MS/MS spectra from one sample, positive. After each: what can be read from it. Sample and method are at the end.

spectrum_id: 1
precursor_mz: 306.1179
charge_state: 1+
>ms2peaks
    m/z:86.096 relInt:15 id:C5H12N+
    m/z:110.026 relInt:12
    m/z:111.010 relInt:15
    m/z:128.034 relInt:26 id:C5H6NO3+
    m/z:129.018 relInt:22 id:C5H5O4+
    m/z:138.018 relInt:100 id:C6H4NO3+
    m/z:139.004 relInt:26
    m/z:150.019 relInt:54 id:C7H4NO3+
    m/z:156.030 relInt:93 id:C6H6NO4+
    m/z:164.033 relInt:21 id:C8H6NO3+
    m/z:168.029 relInt:44 id:C7H6NO4+
    m/z:174.039 relInt:33 id:C6H8NO5+
    m/z:178.084 relInt:20
    m/z:182.079 relInt:19
    m/z:196.094 relInt:18
    m/z:200.090 relInt:11 id:C9H14NO4+
    m/z:206.082 relInt:83 id:C11H12NO3+
    m/z:207.081 relInt:13
    m/z:224.090 relInt:69 id:C11H14NO4+ (CH6O4 lost)
    m/z:225.099 relInt:12
    m/z:242.101 relInt:34 id:C11H16NO5+ (CH2O2 + H2O lost)
    m/z:260.112 relInt:21 id:C11H18NO6+ (CH2O2 lost)
$$$$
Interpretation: Composition C12H20NO8+; not identified further. Estimated probability 0.99. It comes off at 4.2 min.

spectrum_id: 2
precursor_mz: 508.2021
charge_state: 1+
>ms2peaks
    m/z:85.030 relInt:8
    m/z:97.028 relInt:7 id:C5H5O2+
    m/z:110.069 relInt:6
    m/z:115.037 relInt:12
    m/z:120.081 relInt:6
    m/z:127.040 relInt:7 id:C6H7O3+
    m/z:133.051 relInt:5
    m/z:136.073 relInt:5
    m/z:137.060 relInt:100 id:C8H9O2+
    m/z:138.064 relInt:14
    m/z:144.065 relInt:6
    m/z:145.048 relInt:11
    m/z:163.038 relInt:27 id:C9H7O3+
    m/z:166.100 relInt:5
    m/z:179.070 relInt:28 id:C10H11O3+
    m/z:180.069 relInt:5
    m/z:181.052 relInt:5
    m/z:197.083 relInt:7
    m/z:203.070 relInt:10 id:C12H11O3+
    m/z:231.124 relInt:5 id:C11H19O5+
    m/z:234.122 relInt:8
    m/z:355.723 relInt:5
$$$$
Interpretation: Ion C21H34NO13+, likely [M+NH4]+ of C21H30O13; structure open. Estimated probability 0.99. It comes off at 4.3 min.

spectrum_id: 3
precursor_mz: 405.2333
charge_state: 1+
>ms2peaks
    m/z:86.096 relInt:5 id:C5H12N+
    m/z:114.091 relInt:12 id:C6H12NO+
    m/z:132.102 relInt:23 id:C6H14NO2+
    m/z:159.113 relInt:100 id:C7H15N2O2+
    m/z:160.116 relInt:5
    m/z:173.128 relInt:32 id:C8H17N2O2+
    m/z:174.131 relInt:4
    m/z:187.107 relInt:17 id:C8H15N2O3+
    m/z:201.122 relInt:7 id:C9H17N2O3+
    m/z:219.133 relInt:31 id:C9H19N2O4+
$$$$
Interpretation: Ion C17H33N4O7+, likely [M+H]+ of C17H32N4O7; structure open. Class: Polypeptides. Estimated probability 0.99. It comes off at 4.4 min.
Candidates for C17H32N4O7 [M+H]+, with the chance of each: 16% CC(C)CC(NC(=O)C(CO)NC(=O)C(NC(=O)C(N)CO)C(C)C)C(=O)O (in silico); 6% CCC(C)C(NC(=O)C(CO)NC(=O)C(NC(=O)C(N)CO)C(C)C)C(=O)O (in silico); 78% something else

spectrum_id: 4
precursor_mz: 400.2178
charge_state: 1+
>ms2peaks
    m/z:85.028 relInt:51 id:C4H5O2+
    m/z:97.030 relInt:44
    m/z:109.029 relInt:16 id:C6H5O2+
    m/z:110.071 relInt:15
    m/z:112.083 relInt:14
    m/z:115.039 relInt:57 id:C5H7O3+
    m/z:120.083 relInt:13
    m/z:127.038 relInt:92 id:C6H7O3+
    m/z:129.100 relInt:32
    m/z:133.049 relInt:71 id:C5H9O4+
    m/z:136.076 relInt:38
    m/z:142.097 relInt:13
    m/z:145.048 relInt:100 id:C6H9O4+
    m/z:147.110 relInt:17
    m/z:156.074 relInt:15
    m/z:163.060 relInt:28 id:C6H11O5+
    m/z:173.127 relInt:13
    m/z:181.057 relInt:13
    m/z:187.148 relInt:13 id:C14H19+
    m/z:223.059 relInt:17
    m/z:259.080 relInt:14
    m/z:268.141 relInt:58 id:C10H22NO7+
$$$$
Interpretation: Composition C16H34NO10+; not identified further. Estimated probability 0.99. It comes off at 4.5 min.

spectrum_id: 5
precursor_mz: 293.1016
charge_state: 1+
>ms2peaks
    m/z:91.055 relInt:12 id:C7H7+
    m/z:119.049 relInt:37 id:C8H7O+
    m/z:120.052 relInt:5
    m/z:147.044 relInt:100 id:C9H7O2+
    m/z:148.048 relInt:14
$$$$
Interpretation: Composition C15H17O6+; not identified further. Class: Cinnamic acids and derivatives. Estimated probability 0.99. It comes off at 4.5 min.

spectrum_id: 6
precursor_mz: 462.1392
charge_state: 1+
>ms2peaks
    m/z:117.032 relInt:5
    m/z:124.039 relInt:32 id:C6H6NO2+
    m/z:129.103 relInt:6
    m/z:145.029 relInt:43 id:C9H5O2+
    m/z:146.031 relInt:5
    m/z:149.059 relInt:5 id:C9H9O2+
    m/z:177.054 relInt:100 id:C10H9O3+
    m/z:178.058 relInt:10
    m/z:321.094 relInt:5 id:C16H17O7+
$$$$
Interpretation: Ion C22H24NO10+, likely [M+H]+ of C22H23NO10; structure open. Class: Cinnamic acids and derivatives. Estimated probability 0.94. It comes off at 4.6 min.
Candidates for C22H23NO10 [M+H]+, with the chance of each: 10% COc1cc(C=CC(=O)OCC2OC(OC(=O)c3cccnc3)C(O)C(O)C2O)ccc1O (in silico); 6% COc1cc(C=CC(=O)OCC2OC([n+]3cccc(C(=O)[O-])c3)C(O)C(O)C2O)ccc1O (in silico); 84% something else

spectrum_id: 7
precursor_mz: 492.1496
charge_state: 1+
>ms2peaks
    m/z:110.069 relInt:4
    m/z:119.049 relInt:8 id:C8H7O+
    m/z:124.040 relInt:26 id:C6H6NO2+
    m/z:129.103 relInt:7
    m/z:130.050 relInt:8 id:C5H8NO3+
    m/z:147.043 relInt:24 id:C9H7O2+
    m/z:147.076 relInt:8
    m/z:175.039 relInt:54 id:C10H7O3+
    m/z:176.042 relInt:6
    m/z:201.122 relInt:15
    m/z:207.065 relInt:100 id:C11H11O4+
    m/z:208.069 relInt:11
    m/z:240.134 relInt:8
    m/z:351.106 relInt:7 id:C17H19O8+
$$$$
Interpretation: Ion C23H26NO11+, likely [M+H]+ of C23H25NO11; structure open. Class: Cinnamic acids and derivatives. Estimated probability 0.90. It comes off at 4.6 min.
Candidates for C23H25NO11 [M+H]+, with the chance of each: 22% COc1cc(C=CC(=O)OCC2OC(OC(=O)c3cccnc3)C(O)C(O)C2O)cc(OC)c1O (in silico); 78% something else

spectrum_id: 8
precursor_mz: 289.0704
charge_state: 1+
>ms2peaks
    m/z:91.055 relInt:4
    m/z:107.050 relInt:36 id:C7H7O+
    m/z:119.048 relInt:4 id:C8H7O+
    m/z:121.028 relInt:12 id:C7H5O2+
    m/z:141.069 relInt:8
    m/z:145.065 relInt:5
    m/z:147.079 relInt:7
    m/z:149.023 relInt:51 id:C8H5O3+
    m/z:150.026 relInt:11
    m/z:153.018 relInt:79 id:C7H5O4+
    m/z:154.023 relInt:7
    m/z:167.035 relInt:7 id:C8H7O4+
    m/z:169.065 relInt:7 id:C12H9O+
    m/z:187.073 relInt:6
    m/z:195.027 relInt:5 id:C9H7O5+ (C6H6O lost)
    m/z:197.059 relInt:13 id:C13H9O2+ (C2H4O4 lost)
    m/z:215.070 relInt:100 id:C13H11O3+ (C2H2O3 lost)
    m/z:216.073 relInt:12
    m/z:225.053 relInt:7 id:C14H9O3+ (CH2O2 + H2O lost)
    m/z:242.056 relInt:6
    m/z:243.064 relInt:12 id:C14H11O4+ (CH2O2 lost)
    m/z:271.062 relInt:4 id:C15H11O5+ (H2O lost)
$$$$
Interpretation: Dihydrokaempferol, C15H12O6, [M+H]+, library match (level 2). SMILES O=C1c2c(O)cc(O)cc2OC(c2ccc(O)cc2)C1O The spectrum does not separate it from O=C1C(O)c2c(O)cc(O)cc2OC1c1ccc(O)cc1. (Phenylpropanoids and polyketides / Flavonoids). It comes off at 4.6 min.

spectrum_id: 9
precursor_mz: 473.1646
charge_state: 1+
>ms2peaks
    m/z:111.044 relInt:4 id:C6H7O2+
    m/z:119.048 relInt:6 id:C8H7O+
    m/z:147.044 relInt:100 id:C9H7O2+
    m/z:148.047 relInt:11
    m/z:293.102 relInt:20 id:C15H17O6+
    m/z:294.107 relInt:4
$$$$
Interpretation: Ion C21H29O12+, likely [M+H]+ of C21H28O12; structure open. Estimated probability 0.94. It comes off at 4.6 min.
Candidates for C21H28O12 [M+H]+, with the chance of each: 10% CC1OC(OCC2OC(O)C(O)C(O)C2O)C(O)C(O)C1OC(=O)C=Cc1ccc(O)cc1 (in silico); 5% CC1OC(OCC2OC(O)C(O)C(O)C2O)C(OC(=O)C=Cc2ccc(O)cc2)C(O)C1O (in silico); 85% something else

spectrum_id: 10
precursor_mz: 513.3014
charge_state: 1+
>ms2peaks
    m/z:84.080 relInt:14 id:C5H10N+
    m/z:125.071 relInt:22 id:C6H9N2O+
    m/z:129.102 relInt:19
    m/z:147.044 relInt:19 id:C9H7O2+
    m/z:183.149 relInt:59 id:C10H19N2O+
    m/z:184.106 relInt:31
    m/z:189.121 relInt:17
    m/z:193.131 relInt:15
    m/z:195.076 relInt:54 id:C9H11N2O3+
    m/z:199.180 relInt:28 id:C11H23N2O+
    m/z:211.143 relInt:30 id:C11H19N2O2+
    m/z:212.102 relInt:48 id:C9H14N3O3+
    m/z:220.143 relInt:29
    m/z:221.126 relInt:24
    m/z:227.173 relInt:18
    m/z:266.148 relInt:86
    m/z:291.131 relInt:30 id:C10H19N4O6+
    m/z:307.175 relInt:19
    m/z:308.159 relInt:100 id:C15H22N3O4+
    m/z:325.184 relInt:75 id:C10H25N6O6+
    m/z:326.187 relInt:16
    m/z:479.247 relInt:21
$$$$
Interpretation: Ion C23H41N6O7+, likely [M+H]+ of C23H40N6O7; structure open. Class: Polypeptides. Estimated probability 0.98. It comes off at 4.7 min.

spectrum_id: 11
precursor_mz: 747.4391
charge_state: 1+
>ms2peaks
    m/z:129.102 relInt:8
    m/z:147.044 relInt:8 id:C9H7O2+
    m/z:169.134 relInt:16 id:C9H17N2O+
    m/z:181.127 relInt:6
    m/z:185.126 relInt:6
    m/z:186.124 relInt:7 id:C8H16N3O2+
    m/z:197.128 relInt:21 id:C10H17N2O2+
    m/z:199.110 relInt:6
    m/z:265.154 relInt:10 id:C14H21N2O3+
    m/z:287.170 relInt:8 id:C12H23N4O4+
    m/z:296.197 relInt:12 id:C15H26N3O3+
    m/z:317.065 relInt:15
    m/z:454.263 relInt:6
    m/z:455.289 relInt:7
    m/z:461.272 relInt:13
    m/z:462.285 relInt:6
    m/z:483.294 relInt:11
    m/z:484.288 relInt:7
    m/z:554.364 relInt:6
    m/z:582.356 relInt:17
    m/z:583.364 relInt:8
    m/z:747.438 relInt:100
$$$$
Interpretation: Ion C36H59N8O9+, likely [M+H]+ of C36H58N8O9; structure open. Class: Carboxylic acids and derivatives. Estimated probability 0.91. It comes off at 4.8 min.

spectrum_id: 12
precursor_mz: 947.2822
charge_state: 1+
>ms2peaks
    m/z:331.082 relInt:100 id:C17H15O7+
    m/z:332.085 relInt:19
    m/z:493.134 relInt:14 id:C23H25O12+
    m/z:494.136 relInt:4
    m/z:785.227 relInt:14 id:C38H41O18+
    m/z:786.230 relInt:6
    m/z:947.282 relInt:11 id:C44H51O23+ precursor
$$$$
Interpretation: Composition C44H51O23+; not identified further. Class: Flavonoids. Estimated probability 0.99. It comes off at 5.1 min.

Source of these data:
Source: Solanum tuberosum
MS platform: maXis Impact
Strain: Purple Majesty
Treatment: Baked
Flesh color: Purple
Method: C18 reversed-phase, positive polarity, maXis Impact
Material: potato tuber
Data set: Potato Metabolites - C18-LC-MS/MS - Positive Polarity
Tags: Potato metabolites
